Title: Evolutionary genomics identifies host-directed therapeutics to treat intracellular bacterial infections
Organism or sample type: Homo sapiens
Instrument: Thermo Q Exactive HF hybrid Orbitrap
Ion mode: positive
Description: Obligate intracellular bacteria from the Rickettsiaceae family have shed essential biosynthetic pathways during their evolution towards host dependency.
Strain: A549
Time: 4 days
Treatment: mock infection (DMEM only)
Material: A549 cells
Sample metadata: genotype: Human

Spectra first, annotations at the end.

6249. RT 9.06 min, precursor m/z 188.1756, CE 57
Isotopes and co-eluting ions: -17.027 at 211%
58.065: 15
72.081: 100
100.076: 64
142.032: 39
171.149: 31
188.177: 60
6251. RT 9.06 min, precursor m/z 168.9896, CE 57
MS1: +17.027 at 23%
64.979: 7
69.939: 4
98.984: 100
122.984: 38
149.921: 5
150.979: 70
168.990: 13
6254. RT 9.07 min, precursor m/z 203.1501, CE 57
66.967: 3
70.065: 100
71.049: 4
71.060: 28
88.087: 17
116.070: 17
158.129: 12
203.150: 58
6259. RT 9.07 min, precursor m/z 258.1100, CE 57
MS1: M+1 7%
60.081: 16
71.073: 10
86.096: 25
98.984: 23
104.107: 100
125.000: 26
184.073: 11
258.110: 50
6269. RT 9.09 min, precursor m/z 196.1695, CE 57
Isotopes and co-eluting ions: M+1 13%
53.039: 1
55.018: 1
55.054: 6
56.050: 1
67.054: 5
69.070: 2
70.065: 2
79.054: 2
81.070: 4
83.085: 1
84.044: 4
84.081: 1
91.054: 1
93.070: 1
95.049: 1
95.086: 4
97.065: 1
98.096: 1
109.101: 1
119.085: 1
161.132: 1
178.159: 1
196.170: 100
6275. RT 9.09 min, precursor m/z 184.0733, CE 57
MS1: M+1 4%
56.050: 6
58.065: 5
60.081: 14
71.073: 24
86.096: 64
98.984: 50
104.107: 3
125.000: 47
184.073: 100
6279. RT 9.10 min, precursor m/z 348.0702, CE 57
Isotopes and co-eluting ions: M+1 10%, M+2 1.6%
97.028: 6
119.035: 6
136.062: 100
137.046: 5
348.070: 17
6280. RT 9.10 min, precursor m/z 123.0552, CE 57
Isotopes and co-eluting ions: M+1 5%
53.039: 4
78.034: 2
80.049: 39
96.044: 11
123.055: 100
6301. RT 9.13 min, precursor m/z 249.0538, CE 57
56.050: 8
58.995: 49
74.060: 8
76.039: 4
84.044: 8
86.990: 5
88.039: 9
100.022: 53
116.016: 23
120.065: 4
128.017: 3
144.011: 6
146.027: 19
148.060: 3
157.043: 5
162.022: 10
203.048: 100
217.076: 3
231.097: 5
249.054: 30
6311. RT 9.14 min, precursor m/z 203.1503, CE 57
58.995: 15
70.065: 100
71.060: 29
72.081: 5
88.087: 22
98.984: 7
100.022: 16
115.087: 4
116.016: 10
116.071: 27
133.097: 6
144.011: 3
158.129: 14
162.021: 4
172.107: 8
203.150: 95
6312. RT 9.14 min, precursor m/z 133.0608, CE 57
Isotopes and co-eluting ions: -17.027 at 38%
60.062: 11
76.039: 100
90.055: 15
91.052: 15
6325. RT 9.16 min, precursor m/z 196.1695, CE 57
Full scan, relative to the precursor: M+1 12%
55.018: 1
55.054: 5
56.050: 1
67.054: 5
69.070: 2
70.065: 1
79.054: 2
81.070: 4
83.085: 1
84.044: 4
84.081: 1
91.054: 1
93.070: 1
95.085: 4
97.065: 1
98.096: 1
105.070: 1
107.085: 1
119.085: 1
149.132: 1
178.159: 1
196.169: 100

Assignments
6249 (188.1756): Likely formula C9H21N3O ([M+H]+, ion C9H22N3O+).
Ranked candidates for C9H21N3O [M+H]+: N1-Acetylspermidine, CC(=O)NCCCNCCCCN (22%); N8-Acetylspermidine, CC(=O)NCCCCNCCCN (4%); other (74%)
Peak assignments: 58.065 = C3H8N+; 72.081 = C4H10N+; 100.076 = C5H10NO+ (C4H12N2 lost); 171.149 = C9H19N2O+ (NH3 lost); 188.177 = precursor
6251 (168.9896): Likely formula C3H5O6P ([M+H]+, ion C3H6O6P+). (p = 0.98).
Ranked candidates for C3H5O6P [M+H]+: Phosphoenolpyruvate, C=C(OP(=O)(O)O)C(=O)O (30%); O=CC(C=O)OP(=O)(O)O (in silico) (6%); O=C(CO)C(=O)P(=O)(O)O (in silico) (4%); Phosphonopyruvate, O=C(O)C(=O)CP(=O)(O)O (4%); other (56%)
Peak assignments: 98.984 = H4O4P+ (C3H2O2 lost); 122.984 = C2H4O4P+ (CH2O2 lost); 150.979 = C3H4O5P+ (H2O lost); 168.990 = precursor
6254 (203.1501): C8H18N4O2, seen as [M+H]+; assigned to Symmetric dimethylarginine, CN=C(NC)NCCCC(N)C(=O)O. Likely class: Carboxylic acids and derivatives. (p = 0.92).
Ranked candidates for C8H18N4O2 [M+H]+: Symmetric dimethylarginine, CN=C(NC)NCCCC(N)C(=O)O (92%); other (8%)
Peak assignments: 70.065 = C4H8N+; 71.060 = C3H7N2+; 88.087 = C3H10N3+; 116.070 = C5H10NO2+ (piece *CCCC(N)C(=O)O); 158.129 = C7H16N3O+ (CH3NO lost); 203.150 = precursor
6259 (258.1100): Putatively Glycero-3-phosphocholine (C8H20NO6P, [M+H]+): OC(CO)COP(=O)([O-])OCC[N+](C)(C)C Stereochemistry is not determined. Class: Glycerophospholipids.
Peak assignments: 60.081 = C3H10N+; 86.096 = C5H12N+; 98.984 = H4O4P+; 104.107 = C5H14NO+; 125.000 = C2H6O4P+; 184.073 = C5H15NO4P+ (C3H6O2 lost); 258.110 = precursor
6269 (196.1695): Likely formula C12H21NO ([M+H]+, ion C12H22NO+). (p = 0.74).
Ranked candidates for C12H21NO [M+H]+: 5-[(E)-oct-1-enyl]pyrrolidin-2-one, CCCCCCC=CC1CCC(=O)N1 (16%); other (84%)
Peak assignments: 53.039 = C4H5+; 55.018 = C3H3O+; 55.054 = C4H7+; 56.050 = C3H6N+; 67.054 = C5H7+; 69.070 = C5H9+; 70.065 = C4H8N+; 79.054 = C6H7+; 81.070 = C6H9+; 83.085 = C6H11+; 84.044 = C4H6NO+; 84.081 = C5H10N+; 91.054 = C7H7+; 93.070 = C7H9+; 95.049 = C6H7O+; 95.086 = C7H11+; 97.065 = C6H9O+ (C6H13N lost); 98.096 = C6H12N+ (C6H10O lost); 109.101 = C8H13+ (C4H9NO lost); 119.085 = C9H11+ (C3H11NO lost); 161.132 = C12H17+ (H2O + NH3 lost); 178.159 = C12H20N+ (H2O lost); 196.170 = precursor
6275 (184.0733): Ion formula C5H15NO4P+; adduct and structure open. (p = 1.00).
Peak assignments: 56.050 = C3H6N+; 58.065 = C3H8N+; 60.081 = C3H10N+; 86.096 = C5H12N+ (H3PO4 lost); 98.984 = H4O4P+ (C5H11N lost); 104.107 = C5H14NO+ (HPO3 lost); 125.000 = C2H6O4P+ (C3H9N lost); 184.073 = precursor
6279 (348.0702): C10H14N5O7P, seen as [M+H]+. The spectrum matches adenosine 5'-monophosphate, Nc1ncnc2c1ncn2C1OC(COP(=O)(O)O)C(O)C1O (MSI level 2). The isomer 3'-AMP (Nc1ncnc2c1ncn2C1OC(CO)C(OP(=O)(O)O)C1O) fits about as well. Belongs to Nucleosides, nucleotides, and analogues > Purine nucleotides.
Peak assignments: 97.028 = C5H5O2+; 119.035 = C5H3N4+; 136.062 = C5H6N5+; 137.046 = C5H5N4O+; 348.070 = precursor
6280 (123.0552): Neutral formula C6H6N2O ([M+H]+); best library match Nicotinamide, SMILES N=C(O)c1cccnc1. A positional isomer or stereoisomer could give the same spectrum. Compound class: Pyridines and derivatives.
Peak assignments: 53.039 = C4H5+ (C2H2N2O lost); 78.034 = C5H4N+ (CH3NO lost); 80.049 = C5H6N+ (HNCO lost); 96.044 = C5H6NO+ (HCN lost); 123.055 = precursor
6301 (249.0538): Likely formula C8H12N2O5S ([M+H]+, ion C8H13N2O5S+). Likely class: Carboxylic acids and derivatives.
Ranked candidates for C8H12N2O5S [M+H]+: CC1(C(=O)O)NC(C(=O)NCC(=O)O)CS1 (in silico) (17%); O=C(O)CNC(=O)C1CSCC(C(=O)O)N1 (in silico) (3%); other (80%)
Peak assignments: 56.050 = C3H6N+; 58.995 = C2H3S+; 74.060 = C3H8NO+; 84.044 = C4H6NO+; 86.990 = C3H3OS+; 88.039 = C3H6NO2+; 100.022 = C4H6NS+; 116.016 = C4H6NOS+; 144.011 = C5H6NO2S+; 146.027 = C5H8NO2S+; 157.043 = C6H9N2OS+ (C2H4O4 lost); 162.022 = C5H8NO3S+ (C3H5NO2 lost); 203.048 = C7H11N2O3S+ (CH2O2 lost); 249.054 = precursor
6311 (203.1503): Symmetric dimethylarginine, C8H18N4O2, [M+H]+, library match (level 2). SMILES C(CCC(N)C(=O)O)NC(=NC)NC The spectrum does not separate it from N,N-dimethylarginine (CN(C)C(=N)NCCCC(N)C(=O)O). (Organic acids and derivatives > Carboxylic acids and derivatives).
Peak assignments: 70.065 = C4H8N+; 71.060 = C3H7N2+; 72.081 = C4H10N+; 88.087 = C3H10N3+; 115.087 = C5H11N2O+ (C3H8N2O lost); 116.071 = C5H10NO2+ (C3H9N3 lost); 133.097 = C5H13N2O2+ (C3H6N2 lost); 158.129 = C7H16N3O+ (CH3NO lost); 172.107 = C7H14N3O2+ (CH5N lost); 203.150 = precursor
6312 (133.0608): Ion formula C4H9N2O3+; adduct and structure open. (p = 1.00).
Peak assignments: 76.039 = C2H6NO2+ (C2H3NO lost); 90.055 = C3H8NO2+ (HNCO lost)
6325 (196.1695): Likely formula C12H21NO ([M+H]+, ion C12H22NO+). (p = 0.75).
Ranked candidates for C12H21NO [M+H]+: 5-[(E)-oct-1-enyl]pyrrolidin-2-one, CCCCCCC=CC1CCC(=O)N1 (16%); other (84%)
Peak assignments: 55.018 = C3H3O+; 55.054 = C4H7+; 56.050 = C3H6N+; 67.054 = C5H7+; 69.070 = C5H9+; 70.065 = C4H8N+; 79.054 = C6H7+; 81.070 = C6H9+; 83.085 = C6H11+; 84.044 = C4H6NO+; 84.081 = C5H10N+; 91.054 = C7H7+; 93.070 = C7H9+; 95.085 = C7H11+; 97.065 = C6H9O+ (C6H13N lost); 98.096 = C6H12N+ (C6H10O lost); 105.070 = C8H9+ (C4H13NO lost); 107.085 = C8H11+ (C4H11NO lost); 119.085 = C9H11+ (C3H11NO lost); 149.132 = C11H17+ (CH5NO lost); 178.159 = C12H20N+ (H2O lost); 196.169 = precursor
